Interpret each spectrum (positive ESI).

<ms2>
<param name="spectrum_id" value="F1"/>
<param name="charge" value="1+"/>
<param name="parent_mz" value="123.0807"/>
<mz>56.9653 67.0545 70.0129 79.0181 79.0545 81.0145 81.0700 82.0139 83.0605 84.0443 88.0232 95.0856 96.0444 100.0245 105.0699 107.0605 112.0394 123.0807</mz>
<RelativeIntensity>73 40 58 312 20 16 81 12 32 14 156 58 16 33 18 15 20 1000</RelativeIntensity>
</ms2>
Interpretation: Likely formula C8H10O ([M+H]+, ion C8H11O+). Estimated probability 0.98. RT = 4.2 min.
Peak assignments: m/z 67.0545 C5H7+ (loss of C3H4O); m/z 79.0181 C5H3O+ (loss of C3H8); m/z 79.0545 C6H7+ (loss of C2H4O); m/z 81.0700 C6H9+ (loss of C2H2O); m/z 95.0856 C7H11+ (loss of CO); m/z 105.0699 C8H9+ (loss of H2O)

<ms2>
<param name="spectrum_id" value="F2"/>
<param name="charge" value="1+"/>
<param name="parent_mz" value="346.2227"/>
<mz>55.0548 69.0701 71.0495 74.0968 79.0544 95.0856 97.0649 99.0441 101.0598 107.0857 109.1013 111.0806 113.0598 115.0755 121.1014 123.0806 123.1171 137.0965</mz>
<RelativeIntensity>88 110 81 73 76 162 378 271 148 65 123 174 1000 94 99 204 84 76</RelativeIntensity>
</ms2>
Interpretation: The ion is C17H32NO6+. Estimated probability 0.97. RT = 4.3 min.
Peak assignments: m/z 55.0548 C4H7+; m/z 69.0701 C5H9+; m/z 71.0495 C4H7O+; m/z 79.0544 C6H7+; m/z 95.0856 C7H11+; m/z 97.0649 C6H9O+; m/z 99.0441 C5H7O2+; m/z 101.0598 C5H9O2+; m/z 107.0857 C8H11+; m/z 109.1013 C8H13+; m/z 111.0806 C7H11O+; m/z 113.0598 C6H9O2+; m/z 115.0755 C6H11O2+; m/z 121.1014 C9H13+; m/z 123.1171 C9H15+; m/z 137.0965 C9H13O+

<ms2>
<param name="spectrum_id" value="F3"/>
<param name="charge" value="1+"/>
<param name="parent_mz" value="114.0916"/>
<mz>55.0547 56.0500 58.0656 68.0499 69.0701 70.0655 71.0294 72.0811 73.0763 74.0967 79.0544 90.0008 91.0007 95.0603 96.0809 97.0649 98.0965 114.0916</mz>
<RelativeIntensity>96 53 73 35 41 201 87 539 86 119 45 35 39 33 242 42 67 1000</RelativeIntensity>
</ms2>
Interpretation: The ion is C6H12NO+. Estimated probability 1.00. RT = 6.5 min.
Peak assignments: m/z 55.0547 C4H7+ (loss of C2H5NO); m/z 56.0500 C3H6N+ (loss of C3H6O); m/z 58.0656 C3H8N+ (loss of C3H4O); m/z 68.0499 C4H6N+ (loss of C2H6O); m/z 69.0701 C5H9+ (loss of CH3NO); m/z 70.0655 C4H8N+ (loss of C2H4O); m/z 72.0811 C4H10N+ (loss of C2H2O); m/z 79.0544 C6H7+ (loss of H2O + NH3); m/z 96.0809 C6H10N+ (loss of H2O); m/z 97.0649 C6H9O+ (loss of NH3); m/z 114.0916 precursor

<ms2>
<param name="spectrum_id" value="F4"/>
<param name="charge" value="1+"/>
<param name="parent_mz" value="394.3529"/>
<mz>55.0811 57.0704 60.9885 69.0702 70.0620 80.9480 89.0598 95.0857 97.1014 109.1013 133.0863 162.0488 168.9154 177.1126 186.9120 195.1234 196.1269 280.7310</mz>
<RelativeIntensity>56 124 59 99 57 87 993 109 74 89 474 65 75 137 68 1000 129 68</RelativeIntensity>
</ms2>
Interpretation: Likely formula C21H44O5 ([M+NH4]+, ion C21H48NO5+). Estimated probability 0.95. RT = 6.4 min.
Structure candidates for C21H44O5 [M+NH4]+, most likely first: 2-[2-[2-(2-tridecoxyethoxy)ethoxy]ethoxy]ethanol, CCCCCCCCCCCCCOCCOCCOCCOCCO: 13%; 2-[2-[2-(2-tridecan-7-yloxyethoxy)ethoxy]ethoxy]ethanol, CCCCCCC(CCCCCC)OCCOCCOCCOCCO: 6%; CCCCCCCCCCCC(C)OCCOCCOCCOCCO (in silico): 4%; not listed: 77%
Peak assignments: m/z 57.0704 C4H9+; m/z 69.0702 C5H9+; m/z 95.0857 C7H11+; m/z 97.1014 C7H13+; m/z 109.1013 C8H13+; m/z 195.1234 C8H19O5+

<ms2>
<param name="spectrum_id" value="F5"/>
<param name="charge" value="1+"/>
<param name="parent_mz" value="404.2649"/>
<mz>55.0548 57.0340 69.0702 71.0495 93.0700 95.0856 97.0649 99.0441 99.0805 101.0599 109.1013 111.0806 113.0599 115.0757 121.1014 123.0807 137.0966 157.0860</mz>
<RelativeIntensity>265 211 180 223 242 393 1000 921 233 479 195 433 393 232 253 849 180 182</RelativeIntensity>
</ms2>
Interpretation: Likely formula C20H34O7 ([M+NH4]+, ion C20H38NO7+). Estimated probability 0.96. RT = 4.1 min.
Peak assignments: m/z 55.0548 C4H7+; m/z 57.0340 C3H5O+; m/z 69.0702 C5H9+; m/z 71.0495 C4H7O+; m/z 93.0700 C7H9+; m/z 95.0856 C7H11+; m/z 97.0649 C6H9O+; m/z 99.0441 C5H7O2+; m/z 99.0805 C6H11O+; m/z 101.0599 C5H9O2+; m/z 109.1013 C8H13+; m/z 111.0806 C7H11O+; m/z 113.0599 C6H9O2+; m/z 115.0757 C6H11O2+; m/z 121.1014 C9H13+; m/z 137.0966 C9H13O+; m/z 157.0860 C8H13O3+

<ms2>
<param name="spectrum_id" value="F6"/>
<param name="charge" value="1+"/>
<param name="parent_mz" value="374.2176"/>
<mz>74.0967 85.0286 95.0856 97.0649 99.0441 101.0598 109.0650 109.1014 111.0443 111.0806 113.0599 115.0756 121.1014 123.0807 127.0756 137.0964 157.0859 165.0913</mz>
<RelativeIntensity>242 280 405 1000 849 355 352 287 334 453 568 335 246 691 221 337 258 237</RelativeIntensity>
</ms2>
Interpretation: The ion is C18H32NO7+. Estimated probability 0.93. RT = 3.8 min.
Peak assignments: m/z 85.0286 C4H5O2+; m/z 95.0856 C7H11+; m/z 97.0649 C6H9O+; m/z 99.0441 C5H7O2+; m/z 101.0598 C5H9O2+; m/z 109.0650 C7H9O+; m/z 109.1014 C8H13+; m/z 111.0443 C6H7O2+; m/z 111.0806 C7H11O+; m/z 113.0599 C6H9O2+; m/z 115.0756 C6H11O2+; m/z 121.1014 C9H13+; m/z 127.0756 C7H11O2+; m/z 137.0964 C9H13O+; m/z 157.0859 C8H13O3+; m/z 165.0913 C10H13O2+

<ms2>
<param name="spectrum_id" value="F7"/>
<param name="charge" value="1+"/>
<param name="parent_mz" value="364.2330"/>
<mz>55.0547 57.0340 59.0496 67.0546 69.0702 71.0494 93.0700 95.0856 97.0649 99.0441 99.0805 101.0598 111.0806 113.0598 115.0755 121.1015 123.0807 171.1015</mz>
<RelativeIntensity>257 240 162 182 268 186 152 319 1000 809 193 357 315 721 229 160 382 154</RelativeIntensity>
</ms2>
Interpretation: Likely formula C17H30O7 ([M+NH4]+, ion C17H34NO7+). Estimated probability 0.97. RT = 3.8 min.
Peak assignments: m/z 55.0547 C4H7+; m/z 57.0340 C3H5O+; m/z 59.0496 C3H7O+; m/z 67.0546 C5H7+; m/z 69.0702 C5H9+; m/z 71.0494 C4H7O+; m/z 93.0700 C7H9+; m/z 95.0856 C7H11+; m/z 97.0649 C6H9O+; m/z 99.0441 C5H7O2+; m/z 99.0805 C6H11O+; m/z 101.0598 C5H9O2+; m/z 111.0806 C7H11O+; m/z 113.0598 C6H9O2+; m/z 115.0755 C6H11O2+; m/z 121.1015 C9H13+; m/z 171.1015 C9H15O3+

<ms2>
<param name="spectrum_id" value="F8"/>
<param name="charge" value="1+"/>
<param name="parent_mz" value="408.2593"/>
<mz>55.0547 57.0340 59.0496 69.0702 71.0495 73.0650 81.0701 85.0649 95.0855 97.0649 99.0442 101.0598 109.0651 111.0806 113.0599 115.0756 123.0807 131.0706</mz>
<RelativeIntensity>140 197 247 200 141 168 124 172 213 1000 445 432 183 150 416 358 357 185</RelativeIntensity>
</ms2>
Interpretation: Likely formula C19H34O8 ([M+NH4]+, ion C19H38NO8+). Estimated probability 0.96. RT = 3.7 min.
Peak assignments: m/z 55.0547 C4H7+; m/z 57.0340 C3H5O+; m/z 59.0496 C3H7O+; m/z 69.0702 C5H9+; m/z 71.0495 C4H7O+; m/z 73.0650 C4H9O+; m/z 81.0701 C6H9+; m/z 85.0649 C5H9O+; m/z 95.0855 C7H11+; m/z 97.0649 C6H9O+; m/z 99.0442 C5H7O2+; m/z 101.0598 C5H9O2+; m/z 109.0651 C7H9O+; m/z 111.0806 C7H11O+; m/z 113.0599 C6H9O2+; m/z 115.0756 C6H11O2+; m/z 131.0706 C6H11O3+

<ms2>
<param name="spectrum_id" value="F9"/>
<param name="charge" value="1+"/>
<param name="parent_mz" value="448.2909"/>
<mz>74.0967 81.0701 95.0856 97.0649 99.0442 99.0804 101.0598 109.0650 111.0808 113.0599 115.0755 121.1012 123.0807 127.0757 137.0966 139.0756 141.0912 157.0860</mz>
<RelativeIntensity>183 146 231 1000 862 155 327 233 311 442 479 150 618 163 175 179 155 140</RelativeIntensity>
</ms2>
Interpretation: Likely formula C22H38O8 ([M+NH4]+, ion C22H42NO8+). Estimated probability 0.95. RT = 4.2 min.
Peak assignments: m/z 81.0701 C6H9+; m/z 95.0856 C7H11+; m/z 97.0649 C6H9O+; m/z 99.0442 C5H7O2+; m/z 99.0804 C6H11O+; m/z 101.0598 C5H9O2+; m/z 109.0650 C7H9O+; m/z 111.0808 C7H11O+; m/z 113.0599 C6H9O2+; m/z 115.0755 C6H11O2+; m/z 121.1012 C9H13+; m/z 127.0757 C7H11O2+; m/z 137.0966 C9H13O+; m/z 139.0756 C8H11O2+; m/z 141.0912 C8H13O2+; m/z 157.0860 C8H13O3+

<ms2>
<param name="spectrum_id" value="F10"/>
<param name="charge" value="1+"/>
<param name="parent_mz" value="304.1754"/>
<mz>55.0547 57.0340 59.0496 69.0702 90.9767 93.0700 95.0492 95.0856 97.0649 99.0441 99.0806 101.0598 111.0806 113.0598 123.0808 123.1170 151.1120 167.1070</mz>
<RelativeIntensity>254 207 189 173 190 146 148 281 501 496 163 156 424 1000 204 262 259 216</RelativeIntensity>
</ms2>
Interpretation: Likely formula C14H22O6 ([M+NH4]+, ion C14H26NO6+). Estimated probability 0.92. RT = 3.8 min.
Peak assignments: m/z 55.0547 C4H7+; m/z 57.0340 C3H5O+; m/z 59.0496 C3H7O+; m/z 69.0702 C5H9+; m/z 93.0700 C7H9+; m/z 95.0492 C6H7O+; m/z 95.0856 C7H11+; m/z 97.0649 C6H9O+; m/z 99.0441 C5H7O2+; m/z 99.0806 C6H11O+; m/z 101.0598 C5H9O2+; m/z 111.0806 C7H11O+; m/z 113.0598 C6H9O2+; m/z 123.1170 C9H15+; m/z 151.1120 C10H15O+; m/z 167.1070 C10H15O2+

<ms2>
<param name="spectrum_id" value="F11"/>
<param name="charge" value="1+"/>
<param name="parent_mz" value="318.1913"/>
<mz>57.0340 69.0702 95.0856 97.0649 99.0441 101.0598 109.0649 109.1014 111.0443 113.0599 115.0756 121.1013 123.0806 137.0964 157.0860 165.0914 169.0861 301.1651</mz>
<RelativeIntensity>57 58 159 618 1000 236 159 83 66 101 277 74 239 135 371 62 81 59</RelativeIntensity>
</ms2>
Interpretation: The ion is C15H28NO6+. Estimated probability 0.98. RT = 3.6 min.
Peak assignments: m/z 57.0340 C3H5O+; m/z 69.0702 C5H9+; m/z 95.0856 C7H11+; m/z 97.0649 C6H9O+; m/z 99.0441 C5H7O2+; m/z 101.0598 C5H9O2+; m/z 109.0649 C7H9O+; m/z 109.1014 C8H13+; m/z 111.0443 C6H7O2+; m/z 113.0599 C6H9O2+; m/z 115.0756 C6H11O2+; m/z 121.1013 C9H13+; m/z 137.0964 C9H13O+; m/z 157.0860 C8H13O3+; m/z 165.0914 C10H13O2+; m/z 169.0861 C9H13O3+; m/z 301.1651 C15H25O6+ (loss of NH3)

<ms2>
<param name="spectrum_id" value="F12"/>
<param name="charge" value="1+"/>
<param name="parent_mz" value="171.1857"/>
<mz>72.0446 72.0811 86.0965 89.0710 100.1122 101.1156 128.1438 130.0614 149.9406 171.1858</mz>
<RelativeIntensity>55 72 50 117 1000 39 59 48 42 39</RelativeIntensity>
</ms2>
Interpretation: Likely formula C10H22N2 ([M+H]+, ion C10H23N2+). Estimated probability 0.90. RT = 6.2 min.
Peak assignments: m/z 72.0811 C4H10N+ (loss of C6H13N); m/z 86.0965 C5H12N+ (loss of C5H11N); m/z 100.1122 C6H14N+ (loss of C4H9N); m/z 128.1438 C8H18N+ (loss of C2H5N); m/z 171.1858 precursor

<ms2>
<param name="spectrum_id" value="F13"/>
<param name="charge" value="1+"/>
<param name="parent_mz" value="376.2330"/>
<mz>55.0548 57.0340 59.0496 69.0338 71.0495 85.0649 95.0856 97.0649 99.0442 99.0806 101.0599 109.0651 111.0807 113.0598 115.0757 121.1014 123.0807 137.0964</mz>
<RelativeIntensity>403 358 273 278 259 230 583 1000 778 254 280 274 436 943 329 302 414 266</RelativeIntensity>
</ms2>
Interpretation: The ion is C18H34NO7+. Estimated probability 0.98. RT = 4.2 min.
Peak assignments: m/z 55.0548 C4H7+; m/z 57.0340 C3H5O+; m/z 59.0496 C3H7O+; m/z 69.0338 C4H5O+; m/z 71.0495 C4H7O+; m/z 85.0649 C5H9O+; m/z 95.0856 C7H11+; m/z 97.0649 C6H9O+; m/z 99.0442 C5H7O2+; m/z 99.0806 C6H11O+; m/z 101.0599 C5H9O2+; m/z 109.0651 C7H9O+; m/z 111.0807 C7H11O+; m/z 113.0598 C6H9O2+; m/z 115.0757 C6H11O2+; m/z 121.1014 C9H13+; m/z 137.0964 C9H13O+

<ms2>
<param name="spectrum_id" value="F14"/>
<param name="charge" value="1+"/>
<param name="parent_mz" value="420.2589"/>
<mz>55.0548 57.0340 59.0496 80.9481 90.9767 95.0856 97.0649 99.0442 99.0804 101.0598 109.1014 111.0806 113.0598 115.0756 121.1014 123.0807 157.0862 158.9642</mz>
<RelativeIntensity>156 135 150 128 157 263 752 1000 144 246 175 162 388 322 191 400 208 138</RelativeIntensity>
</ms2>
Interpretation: Likely formula C20H34O8 ([M+NH4]+, ion C20H38NO8+). Estimated probability 0.91. RT = 4.1 min.
Peak assignments: m/z 55.0548 C4H7+; m/z 57.0340 C3H5O+; m/z 59.0496 C3H7O+; m/z 95.0856 C7H11+; m/z 97.0649 C6H9O+; m/z 99.0442 C5H7O2+; m/z 99.0804 C6H11O+; m/z 101.0598 C5H9O2+; m/z 109.1014 C8H13+; m/z 111.0806 C7H11O+; m/z 113.0598 C6H9O2+; m/z 115.0756 C6H11O2+; m/z 121.1014 C9H13+; m/z 157.0862 C8H13O3+

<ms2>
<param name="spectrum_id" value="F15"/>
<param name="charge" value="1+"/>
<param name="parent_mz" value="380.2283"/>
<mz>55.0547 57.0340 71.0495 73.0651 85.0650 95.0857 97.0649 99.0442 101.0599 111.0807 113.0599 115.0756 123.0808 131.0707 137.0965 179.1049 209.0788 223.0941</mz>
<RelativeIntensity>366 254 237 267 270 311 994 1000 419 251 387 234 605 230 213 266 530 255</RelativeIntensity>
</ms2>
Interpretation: The ion is C17H34NO8+. Another ion of the same compound would help confirm this. Estimated probability 0.94. RT = 3.6 min.
Peak assignments: m/z 55.0547 C4H7+; m/z 57.0340 C3H5O+; m/z 71.0495 C4H7O+; m/z 73.0651 C4H9O+; m/z 85.0650 C5H9O+; m/z 95.0857 C7H11+; m/z 97.0649 C6H9O+; m/z 99.0442 C5H7O2+; m/z 101.0599 C5H9O2+; m/z 111.0807 C7H11O+; m/z 113.0599 C6H9O2+; m/z 115.0756 C6H11O2+; m/z 131.0707 C6H11O3+; m/z 137.0965 C9H13O+

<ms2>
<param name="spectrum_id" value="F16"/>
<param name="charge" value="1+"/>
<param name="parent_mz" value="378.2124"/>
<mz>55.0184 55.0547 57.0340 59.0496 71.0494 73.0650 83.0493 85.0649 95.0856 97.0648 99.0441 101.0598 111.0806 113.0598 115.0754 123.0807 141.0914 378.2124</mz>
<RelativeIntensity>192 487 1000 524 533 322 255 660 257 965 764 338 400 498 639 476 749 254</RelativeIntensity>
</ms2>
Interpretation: The ion is C17H32NO8+. Estimated probability 0.91. RT = 4.8 min.
Structure candidates for C17H28O8 [M+NH4]+, most likely first: C(OCC(COCC1CO1)(COCC1CO1)COCC1CO1)C1CO1: 23%; not listed: 77%
Peak assignments: m/z 55.0184 C3H3O+; m/z 55.0547 C4H7+; m/z 57.0340 C3H5O+; m/z 59.0496 C3H7O+; m/z 71.0494 C4H7O+; m/z 73.0650 C4H9O+; m/z 83.0493 C5H7O+; m/z 85.0649 C5H9O+; m/z 95.0856 C7H11+; m/z 97.0648 C6H9O+; m/z 99.0441 C5H7O2+; m/z 101.0598 C5H9O2+; m/z 111.0806 C7H11O+; m/z 113.0598 C6H9O2+; m/z 115.0754 C6H11O2+; m/z 141.0914 C8H13O2+; m/z 378.2124 precursor

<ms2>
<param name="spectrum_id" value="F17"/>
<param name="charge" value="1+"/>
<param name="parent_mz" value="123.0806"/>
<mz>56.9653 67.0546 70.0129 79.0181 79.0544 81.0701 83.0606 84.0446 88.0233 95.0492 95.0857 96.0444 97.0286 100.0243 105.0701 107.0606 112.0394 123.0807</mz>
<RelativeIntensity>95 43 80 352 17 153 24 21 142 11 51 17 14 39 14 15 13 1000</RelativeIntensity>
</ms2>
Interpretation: Likely formula C8H10O ([M+H]+, ion C8H11O+). Estimated probability 0.98. RT = 4.0 min.
Peak assignments: m/z 67.0546 C5H7+ (loss of C3H4O); m/z 79.0181 C5H3O+ (loss of C3H8); m/z 79.0544 C6H7+ (loss of C2H4O); m/z 81.0701 C6H9+ (loss of C2H2O); m/z 95.0857 C7H11+ (loss of CO)

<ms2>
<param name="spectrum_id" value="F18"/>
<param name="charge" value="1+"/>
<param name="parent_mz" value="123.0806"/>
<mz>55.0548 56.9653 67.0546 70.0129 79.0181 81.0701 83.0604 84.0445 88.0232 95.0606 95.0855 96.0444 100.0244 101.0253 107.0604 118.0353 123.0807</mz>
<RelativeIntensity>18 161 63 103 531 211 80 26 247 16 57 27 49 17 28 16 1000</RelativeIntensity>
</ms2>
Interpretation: Likely formula C8H10O ([M+H]+, ion C8H11O+). Estimated probability 0.98. RT = 4.6 min.
Peak assignments: m/z 67.0546 C5H7+ (loss of C3H4O); m/z 79.0181 C5H3O+ (loss of C3H8); m/z 81.0701 C6H9+ (loss of C2H2O); m/z 95.0855 C7H11+ (loss of CO)

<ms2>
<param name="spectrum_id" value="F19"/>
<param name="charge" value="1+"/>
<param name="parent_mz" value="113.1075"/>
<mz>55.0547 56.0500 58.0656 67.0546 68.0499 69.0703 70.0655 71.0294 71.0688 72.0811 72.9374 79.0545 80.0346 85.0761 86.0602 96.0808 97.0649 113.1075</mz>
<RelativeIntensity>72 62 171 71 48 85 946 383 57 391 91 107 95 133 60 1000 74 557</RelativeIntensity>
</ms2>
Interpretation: The ion is C6H13N2+. Estimated probability 1.00. RT = 4.2 min.
Peak assignments: m/z 55.0547 C4H7+ (loss of C2H6N2); m/z 56.0500 C3H6N+ (loss of C3H7N); m/z 58.0656 C3H8N+ (loss of C3H5N); m/z 67.0546 C5H7+ (loss of CH6N2); m/z 68.0499 C4H6N+ (loss of C2H7N); m/z 69.0703 C5H9+ (loss of CH4N2); m/z 70.0655 C4H8N+ (loss of C2H5N); m/z 72.0811 C4H10N+ (loss of C2H3N); m/z 85.0761 C4H9N2+ (loss of C2H4); m/z 96.0808 C6H10N+ (loss of NH3); m/z 113.1075 precursor

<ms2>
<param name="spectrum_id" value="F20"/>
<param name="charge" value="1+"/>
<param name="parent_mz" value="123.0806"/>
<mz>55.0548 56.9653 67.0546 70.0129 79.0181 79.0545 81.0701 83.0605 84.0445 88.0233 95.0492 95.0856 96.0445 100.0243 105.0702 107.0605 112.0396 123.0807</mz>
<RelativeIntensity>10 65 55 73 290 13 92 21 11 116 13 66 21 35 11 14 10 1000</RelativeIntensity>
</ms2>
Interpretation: Likely formula C8H10O ([M+H]+, ion C8H11O+). Estimated probability 0.98. RT = 3.9 min.
Peak assignments: m/z 67.0546 C5H7+ (loss of C3H4O); m/z 79.0181 C5H3O+ (loss of C3H8); m/z 79.0545 C6H7+ (loss of C2H4O); m/z 81.0701 C6H9+ (loss of C2H2O); m/z 95.0492 C6H7O+ (loss of C2H4); m/z 95.0856 C7H11+ (loss of CO)

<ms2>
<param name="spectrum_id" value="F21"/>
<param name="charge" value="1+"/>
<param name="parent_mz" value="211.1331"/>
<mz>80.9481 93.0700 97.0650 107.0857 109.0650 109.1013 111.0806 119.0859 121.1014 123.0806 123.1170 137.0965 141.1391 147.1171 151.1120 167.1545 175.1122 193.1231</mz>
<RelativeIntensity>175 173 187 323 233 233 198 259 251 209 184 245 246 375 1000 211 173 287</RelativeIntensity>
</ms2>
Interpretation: The ion is C12H19O3+. Estimated probability 1.00. RT = 3.7 min.
Peak assignments: m/z 93.0700 C7H9+; m/z 97.0650 C6H9O+; m/z 107.0857 C8H11+; m/z 109.0650 C7H9O+; m/z 109.1013 C8H13+; m/z 111.0806 C7H11O+; m/z 119.0859 C9H11+ (loss of C3H8O3); m/z 121.1014 C9H13+ (loss of C3H6O3); m/z 123.1170 C9H15+ (loss of C3H4O3); m/z 137.0965 C9H13O+ (loss of C3H6O2); m/z 147.1171 C11H15+ (loss of CH2O2 + H2O); m/z 151.1120 C10H15O+ (loss of C2H4O2); m/z 175.1122 C12H15O+ (loss of 2 H2O); m/z 193.1231 C12H17O2+ (loss of H2O)

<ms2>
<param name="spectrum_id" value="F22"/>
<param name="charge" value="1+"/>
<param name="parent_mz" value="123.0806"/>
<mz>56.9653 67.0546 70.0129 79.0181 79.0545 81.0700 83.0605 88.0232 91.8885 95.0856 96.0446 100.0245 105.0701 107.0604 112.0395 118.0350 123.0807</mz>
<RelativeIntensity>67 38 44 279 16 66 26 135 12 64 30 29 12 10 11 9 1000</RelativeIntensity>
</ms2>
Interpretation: Likely formula C8H10O ([M+H]+, ion C8H11O+). Estimated probability 0.97. RT = 3.7 min.
Peak assignments: m/z 67.0546 C5H7+ (loss of C3H4O); m/z 79.0181 C5H3O+ (loss of C3H8); m/z 79.0545 C6H7+ (loss of C2H4O); m/z 81.0700 C6H9+ (loss of C2H2O); m/z 95.0856 C7H11+ (loss of CO); m/z 105.0701 C8H9+ (loss of H2O)

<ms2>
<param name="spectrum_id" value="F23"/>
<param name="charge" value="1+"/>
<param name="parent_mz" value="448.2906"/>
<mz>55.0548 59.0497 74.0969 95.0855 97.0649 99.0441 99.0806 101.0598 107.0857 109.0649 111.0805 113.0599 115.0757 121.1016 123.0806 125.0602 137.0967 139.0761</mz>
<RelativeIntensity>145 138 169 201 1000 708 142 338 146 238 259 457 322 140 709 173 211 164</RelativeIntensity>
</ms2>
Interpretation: The ion is C22H42NO8+. Estimated probability 0.97. RT = 3.7 min.
Peak assignments: m/z 55.0548 C4H7+; m/z 59.0497 C3H7O+; m/z 95.0855 C7H11+; m/z 97.0649 C6H9O+; m/z 99.0441 C5H7O2+; m/z 99.0806 C6H11O+; m/z 101.0598 C5H9O2+; m/z 107.0857 C8H11+; m/z 109.0649 C7H9O+; m/z 111.0805 C7H11O+; m/z 113.0599 C6H9O2+; m/z 115.0757 C6H11O2+; m/z 121.1016 C9H13+; m/z 125.0602 C7H9O2+; m/z 137.0967 C9H13O+; m/z 139.0761 C8H11O2+

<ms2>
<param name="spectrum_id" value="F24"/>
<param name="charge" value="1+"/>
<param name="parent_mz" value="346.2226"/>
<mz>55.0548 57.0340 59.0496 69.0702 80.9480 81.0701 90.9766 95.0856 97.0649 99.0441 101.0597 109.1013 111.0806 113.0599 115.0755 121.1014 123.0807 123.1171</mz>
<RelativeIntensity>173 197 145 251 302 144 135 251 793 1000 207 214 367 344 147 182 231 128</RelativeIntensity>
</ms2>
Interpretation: The ion is C17H32NO6+. Estimated probability 0.95. RT = 4.5 min.
Peak assignments: m/z 55.0548 C4H7+; m/z 57.0340 C3H5O+; m/z 59.0496 C3H7O+; m/z 69.0702 C5H9+; m/z 81.0701 C6H9+; m/z 95.0856 C7H11+; m/z 97.0649 C6H9O+; m/z 99.0441 C5H7O2+; m/z 101.0597 C5H9O2+; m/z 109.1013 C8H13+; m/z 111.0806 C7H11O+; m/z 113.0599 C6H9O2+; m/z 115.0755 C6H11O2+; m/z 121.1014 C9H13+; m/z 123.1171 C9H15+

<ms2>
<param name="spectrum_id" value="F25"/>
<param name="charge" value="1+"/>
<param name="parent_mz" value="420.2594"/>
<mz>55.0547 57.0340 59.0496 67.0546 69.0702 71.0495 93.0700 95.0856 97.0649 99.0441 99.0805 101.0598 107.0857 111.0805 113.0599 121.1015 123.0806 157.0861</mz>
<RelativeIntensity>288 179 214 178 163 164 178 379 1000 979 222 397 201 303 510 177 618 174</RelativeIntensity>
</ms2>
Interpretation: Likely formula C20H34O8 ([M+NH4]+, ion C20H38NO8+). Estimated probability 0.91. RT = 4.3 min.
Peak assignments: m/z 55.0547 C4H7+; m/z 57.0340 C3H5O+; m/z 59.0496 C3H7O+; m/z 67.0546 C5H7+; m/z 69.0702 C5H9+; m/z 71.0495 C4H7O+; m/z 93.0700 C7H9+; m/z 95.0856 C7H11+; m/z 97.0649 C6H9O+; m/z 99.0441 C5H7O2+; m/z 99.0805 C6H11O+; m/z 101.0598 C5H9O2+; m/z 107.0857 C8H11+; m/z 111.0805 C7H11O+; m/z 113.0599 C6H9O2+; m/z 121.1015 C9H13+; m/z 157.0861 C8H13O3+

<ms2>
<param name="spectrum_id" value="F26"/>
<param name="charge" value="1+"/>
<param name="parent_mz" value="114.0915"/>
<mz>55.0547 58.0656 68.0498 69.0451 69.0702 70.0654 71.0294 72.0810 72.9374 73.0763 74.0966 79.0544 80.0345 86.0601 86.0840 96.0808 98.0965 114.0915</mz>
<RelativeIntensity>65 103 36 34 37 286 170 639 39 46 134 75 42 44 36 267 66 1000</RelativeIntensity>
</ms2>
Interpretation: The ion is C6H12NO+. Estimated probability 1.00. RT = 6.0 min.
Peak assignments: m/z 55.0547 C4H7+ (loss of C2H5NO); m/z 58.0656 C3H8N+ (loss of C3H4O); m/z 68.0498 C4H6N+ (loss of C2H6O); m/z 69.0702 C5H9+ (loss of CH3NO); m/z 70.0654 C4H8N+ (loss of C2H4O); m/z 72.0810 C4H10N+ (loss of C2H2O); m/z 79.0544 C6H7+ (loss of H2O + NH3); m/z 86.0601 C4H8NO+ (loss of C2H4); m/z 96.0808 C6H10N+ (loss of H2O); m/z 114.0915 precursor

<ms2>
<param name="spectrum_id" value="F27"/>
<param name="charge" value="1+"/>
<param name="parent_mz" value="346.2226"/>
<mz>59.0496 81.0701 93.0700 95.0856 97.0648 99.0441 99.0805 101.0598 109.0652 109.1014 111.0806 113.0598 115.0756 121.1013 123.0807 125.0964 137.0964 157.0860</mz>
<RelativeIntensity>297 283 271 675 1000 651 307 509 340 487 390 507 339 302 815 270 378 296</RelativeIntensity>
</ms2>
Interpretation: The ion is C17H32NO6+. Estimated probability 0.96. RT = 3.7 min.
Peak assignments: m/z 59.0496 C3H7O+; m/z 81.0701 C6H9+; m/z 93.0700 C7H9+; m/z 95.0856 C7H11+; m/z 97.0648 C6H9O+; m/z 99.0441 C5H7O2+; m/z 99.0805 C6H11O+; m/z 101.0598 C5H9O2+; m/z 109.0652 C7H9O+; m/z 109.1014 C8H13+; m/z 111.0806 C7H11O+; m/z 113.0598 C6H9O2+; m/z 115.0756 C6H11O2+; m/z 121.1013 C9H13+; m/z 125.0964 C8H13O+; m/z 137.0964 C9H13O+; m/z 157.0860 C8H13O3+

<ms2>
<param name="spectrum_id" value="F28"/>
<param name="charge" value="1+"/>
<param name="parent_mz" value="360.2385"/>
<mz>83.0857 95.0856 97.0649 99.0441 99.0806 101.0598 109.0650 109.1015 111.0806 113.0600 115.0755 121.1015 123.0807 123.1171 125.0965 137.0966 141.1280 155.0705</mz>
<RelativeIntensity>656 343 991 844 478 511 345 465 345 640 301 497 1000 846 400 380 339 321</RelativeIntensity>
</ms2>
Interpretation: The ion is C18H34NO6+. Estimated probability 0.93. RT = 4.2 min.
Peak assignments: m/z 83.0857 C6H11+; m/z 95.0856 C7H11+; m/z 97.0649 C6H9O+; m/z 99.0441 C5H7O2+; m/z 99.0806 C6H11O+; m/z 101.0598 C5H9O2+; m/z 109.0650 C7H9O+; m/z 109.1015 C8H13+; m/z 111.0806 C7H11O+; m/z 113.0600 C6H9O2+; m/z 115.0755 C6H11O2+; m/z 121.1015 C9H13+; m/z 123.1171 C9H15+; m/z 125.0965 C8H13O+; m/z 137.0966 C9H13O+; m/z 141.1280 C9H17O+; m/z 155.0705 C8H11O3+

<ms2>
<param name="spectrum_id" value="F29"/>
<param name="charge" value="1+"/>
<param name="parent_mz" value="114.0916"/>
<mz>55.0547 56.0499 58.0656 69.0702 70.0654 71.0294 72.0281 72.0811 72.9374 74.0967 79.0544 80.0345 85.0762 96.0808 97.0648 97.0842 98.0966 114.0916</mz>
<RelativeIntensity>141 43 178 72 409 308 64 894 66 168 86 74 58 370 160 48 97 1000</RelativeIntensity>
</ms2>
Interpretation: The ion is C6H12NO+. Estimated probability 1.00. RT = 4.9 min.
Peak assignments: m/z 55.0547 C4H7+ (loss of C2H5NO); m/z 56.0499 C3H6N+ (loss of C3H6O); m/z 58.0656 C3H8N+ (loss of C3H4O); m/z 69.0702 C5H9+ (loss of CH3NO); m/z 70.0654 C4H8N+ (loss of C2H4O); m/z 72.0811 C4H10N+ (loss of C2H2O); m/z 79.0544 C6H7+ (loss of H2O + NH3); m/z 96.0808 C6H10N+ (loss of H2O); m/z 97.0648 C6H9O+ (loss of NH3); m/z 114.0916 precursor

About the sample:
Source: Mus musculus
Instrument: Q Exactive
Material: feces
Treatment: mono-colonized with Bifidobacterium longum
Study: Mono-Colonized GF Reporter Mice
Tags: Germ-free, Mouse
